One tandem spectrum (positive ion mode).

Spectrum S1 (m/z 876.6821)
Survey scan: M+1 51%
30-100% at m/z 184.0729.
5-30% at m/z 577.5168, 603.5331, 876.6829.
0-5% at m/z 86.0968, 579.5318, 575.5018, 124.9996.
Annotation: [M+H]+ of PC O-44:6, C52H94NO7P (rule-based lipid annotation). RT 699 s. Energy setting: 25.
Peak assignments: 876.6829 precursor | 603.5331 C39H71O4+ | 184.0729 C5H15NO4P+ | 86.0968 C5H12N+

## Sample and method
Organism: Mus musculus
Instrument: Thermo Q Exactive Plus Orbitrap
This injection: material: liver; method: positive mode, reversed phase C18; treatment: 24 h fasting, no NAC; genotype: wild type; chromatography: Reversed phase; ACQUITY UPLC CSH C18 (100 x 2.1mm,1.7um)
Dataset: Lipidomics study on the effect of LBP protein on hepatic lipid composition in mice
